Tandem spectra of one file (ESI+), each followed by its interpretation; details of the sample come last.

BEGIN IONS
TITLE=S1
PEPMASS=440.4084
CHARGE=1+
79.057 3
80.868 4
81.070 3 C6H9+
84.078 5
85.066 14 C5H9O+
86.069 3
102.092 13 C5H12NO+
103.090 3
225.095 2
283.122 3
283.263 43 C18H35O2+
284.269 12
288.966 4
296.061 3
300.286 11 C18H38NO2+
301.290 2
340.322 54 C21H42NO2+
341.327 11
363.113 4
370.367 2 C23H48NO2+
384.351 5
440.409 100 precursor
END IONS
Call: Likely formula C27H53NO3 ([M+H]+, ion C27H54NO3+). tR 244 s.
Ranked candidates for C27H53NO3 [M+H]+: CCCCCCCCCCCCCCCC(=O)OCCN1C(C)(C)CC(O)CC1(C)C (in silico), p=20%; not listed, p=80%

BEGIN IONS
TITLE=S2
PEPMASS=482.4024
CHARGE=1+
89.061 52
107.064 5
133.088 23
157.104 8
177.106 11
178.097 6
191.076 6
195.123 11 C8H19O5+
215.028 8
221.137 5
237.112 4
283.177 100 C12H27O7+
284.166 5
286.224 4
317.812 5
367.083 5
405.153 6
END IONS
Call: Composition C25H56NO7+; not identified further. Class: Organooxygen compounds. tR 265 s.

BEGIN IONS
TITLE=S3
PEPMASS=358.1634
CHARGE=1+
236.085 29
237.090 12
240.077 13
247.078 19
248.082 19
251.072 13
252.081 17
253.087 14 C16H13O3+
255.104 18
264.082 20
265.087 36 C17H13O3+
267.103 15 C17H15O3+
279.101 51 C18H15O3+
280.110 29
281.083 15 C17H13O4+
283.097 25 C17H15O4+
296.106 26
297.115 19 C18H17O4+
298.121 100
311.128 35 C19H19O4+
341.163 13
358.167 24 precursor
END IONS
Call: Composition C20H24NO5+; not identified further. tR 134 s.

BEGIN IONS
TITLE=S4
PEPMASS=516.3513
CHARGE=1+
87.044 35 C4H7O2+
103.038 94 C4H7O3+
119.067 26
121.043 16
121.064 55 C8H9O+
131.070 39 C6H11O3+
133.085 30
135.079 44 C9H11O+
147.080 20 C10H11O+
149.096 17 C10H13O+
165.091 32 C10H13O2+
177.097 14
241.148 77
247.209 42
291.231 50 C19H31O2+
309.186 15
367.085 17
373.188 100 C18H29O8+
374.194 31
394.127 15
440.186 18
499.323 35 C27H47O8+
END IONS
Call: Composition C27H50NO8+; not identified further. tR 248 s.

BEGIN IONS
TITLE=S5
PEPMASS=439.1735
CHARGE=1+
141.021 3
165.019 9 C8H5O4+
183.029 4
283.061 3
295.057 3
296.069 4
307.062 13 C18H11O5+
308.070 3
311.055 21 C17H11O6+
312.059 5
321.077 4
322.087 2
323.053 3
323.093 47 C19H15O5+
324.095 11
337.110 8 C20H17O5+
365.104 85 C21H17O6+
366.108 15
383.114 100 C21H19O7+
384.117 13
421.162 4
439.174 10 precursor
END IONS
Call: Likely formula C25H26O7 ([M+H]+, ion C25H27O7+). tR 211 s.

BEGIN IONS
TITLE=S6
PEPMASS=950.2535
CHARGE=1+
123.044 6 C7H7O2+
127.038 2
145.049 2
149.023 3
149.060 2
153.018 16 C7H5O4+
154.024 3
167.036 3
179.035 2
195.031 4
231.066 12 C13H11O4+
259.060 29 C14H11O5+
260.064 5
287.055 11 C15H11O6+
305.066 100 C15H13O7+
306.068 16
523.078 3
END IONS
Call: Likely formula C42H44O24 ([M+NH4]+, ion C42H48NO24+). Class: Flavonoids. tR 124 s.

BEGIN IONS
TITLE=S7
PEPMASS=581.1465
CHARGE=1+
121.031 4
131.051 7 C9H7O+
283.060 6 C16H11O5+
299.052 34 C16H11O6+
300.059 8
311.057 7
313.076 11 C10H17O11+
325.073 14
326.077 6
329.068 100
330.067 15
353.069 44 C12H17O12+
365.060 6
377.060 4
383.079 9
395.076 16
396.077 6
413.051 5 C13H17O15+
413.090 24
431.094 36 C21H19O10+
432.103 8
449.107 63 C21H21O11+
END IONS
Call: Composition C26H29O15+; not identified further. Class: Flavonoids. tR 120 s.

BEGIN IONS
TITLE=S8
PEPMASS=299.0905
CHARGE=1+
93.072 14
106.070 14
107.086 20
119.048 13 C8H7O+
121.027 23 C7H5O2+
123.008 32
137.021 17 C7H5O3+
149.132 45
181.064 14 C13H9O+
237.057 21
238.064 35
241.055 48
242.054 17
253.054 14
255.064 59 C15H11O4+
256.067 13
267.069 25
269.049 26
270.042 16
283.061 40 C16H11O5+
284.066 100
299.090 96 precursor
END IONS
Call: Composition C17H15O5+; not identified further. tR 175 s.

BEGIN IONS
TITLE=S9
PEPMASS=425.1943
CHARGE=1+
107.085 3
131.050 27 C9H7O+
131.090 3
165.019 7 C8H5O4+
169.102 3
183.031 3
209.032 2
227.076 3
252.073 3
258.083 3
267.066 5 C16H11O4+
283.060 14 C16H11O5+
284.061 6
295.062 53 C17H11O5+
296.062 16
296.750 3
308.081 2
308.225 3
351.125 100 C21H19O5+
352.127 20
407.188 21 C25H27O5+
408.193 5
END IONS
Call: Likely formula C25H28O6 ([M+H]+, ion C25H29O6+). Class: Isoflavonoids. tR 213 s.
Ranked candidates for C25H28O6 [M+H]+: CC(C)=CCc1cc(-c2coc3c(CCC(C)(C)O)c(O)cc(O)c3c2=O)ccc1O (in silico), p=10%; CC(C)=CCc1c(O)cc2occ(-c3ccc(O)c(CCC(C)(C)O)c3)c(=O)c2c1O, p=3%; CC(C)=CCc1c(O)cc(O)c2c(=O)c(-c3ccc(O)c(CCC(C)(C)O)c3)coc12 (in silico), p=3%; not listed, p=84%

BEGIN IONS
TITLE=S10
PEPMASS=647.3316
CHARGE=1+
130.066 7 C9H8N+
156.070 5
157.078 14 C10H9N2+
158.082 3
169.076 7 C11H9N2+
170.085 4
183.095 4
185.070 19 C11H9N2O+
185.106 7 C12H13N2+
197.074 5
211.089 5
212.082 4
239.092 4 C13H11N4O+
240.111 4
255.103 10 C16H15O3+
256.107 100 C14H14N3O2+
257.112 12
268.108 24 C15H14N3O2+
296.174 3
324.171 38
325.174 3
362.246 3
END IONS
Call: Composition C38H43N6O4+; not identified further. tR 162 s.
Ranked candidates: neoechinulin A, C=CC(C)(C)c1[nH]c2ccccc2c1C=C1NC(=O)C(C)NC1=O as [2M+H]+, p=30%; C=CC(C)(C)c1[nH]c2ccccc2c1C1C(c2c(C(C)(C)C=C)[nH]c3ccccc23)C2(N=C(O)C(C)N=C2O)C12N=C(O)C(C)N=C2O as [M+H]+, p=5%; not listed, p=65%

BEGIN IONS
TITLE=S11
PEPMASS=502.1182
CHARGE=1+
109.027 2
127.039 5 C6H7O3+
143.032 3
153.018 100 C7H5O4+
154.022 6
171.032 5
297.060 12 C13H13O8+
298.069 3
315.071 11 C13H15O9+
END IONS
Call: O=C(OCC1OC(OC(=O)c2cc(O)c(O)c(O)c2)C(O)C(O)C1O)c1cc(O)c(O)c(O)c1 or a close isomer (C20H20O14, [M+NH4]+). Class: Tannins. tR 102 s.
Ranked candidates for C20H20O14 [M+NH4]+: O=C(OCC1OC(OC(=O)c2cc(O)c(O)c(O)c2)C(O)C(O)C1O)c1cc(O)c(O)c(O)c1, p=35%; O=C(OCC1OC(O)C(O)C(OC(=O)c2cc(O)c(O)c(O)c2)C1O)c1cc(O)c(O)c(O)c1, p=3%; not listed, p=62%

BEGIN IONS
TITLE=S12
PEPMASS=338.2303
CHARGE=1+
122.061 6 C7H8NO+
123.066 9 C4H11O4+
135.067 5
136.075 9 C8H10NO+
137.081 9 C5H13O4+
148.073 13
149.084 11
150.090 4
162.092 13 C10H12NO+
163.094 3
176.109 6 C11H14NO+
177.115 13
179.133 5
190.124 3
204.137 12 C13H18NO+
205.130 4
260.199 5 C17H26NO+
288.198 30 C18H26NO2+
289.199 7
306.207 100 C18H28NO3+
307.208 15
321.253 3
END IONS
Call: Likely formula C19H31NO4 ([M+H]+, ion C19H32NO4+). tR 158 s.

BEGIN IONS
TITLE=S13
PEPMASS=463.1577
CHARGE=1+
183.027 4 C8H7O5+
195.064 4 C10H11O4+
319.079 3
347.072 4 C17H15O8+
357.061 3
359.070 3
372.082 5
375.068 12 C18H15O9+
385.049 4
387.068 4
387.105 5 C20H19O8+
390.090 3
403.063 11
405.113 3
415.102 4 C21H19O9+
417.080 4
418.087 6
433.110 87 C21H21O10+
434.114 18
448.135 18
449.133 3
463.157 100 precursor
END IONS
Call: Likely formula C23H26O10 ([M+H]+, ion C23H27O10+). Class: Flavonoids. tR 204 s.
Ranked candidates for C23H26O10 [M+H]+: Exoticin, COc1cc(-c2oc3c(OC)c(OC)c(OC)c(OC)c3c(=O)c2OC)cc(OC)c1OC, p=13%; Purpurascenin, COc1cc(OC)c(-c2oc3c(OC)c(OC)c(OC)c(OC)c3c(=O)c2OC)cc1OC, p=5%; not listed, p=82%

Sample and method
Instrument: Maxis II HD Bruker q-TOF
Sample metadata: material: (3S,6Z)-3-methyl-6-[[2-(2-methylbut-3-en-2-yl)-1H-indol-3-yl]methylidene]piperazine-2,5-dione; run type: standard
Project: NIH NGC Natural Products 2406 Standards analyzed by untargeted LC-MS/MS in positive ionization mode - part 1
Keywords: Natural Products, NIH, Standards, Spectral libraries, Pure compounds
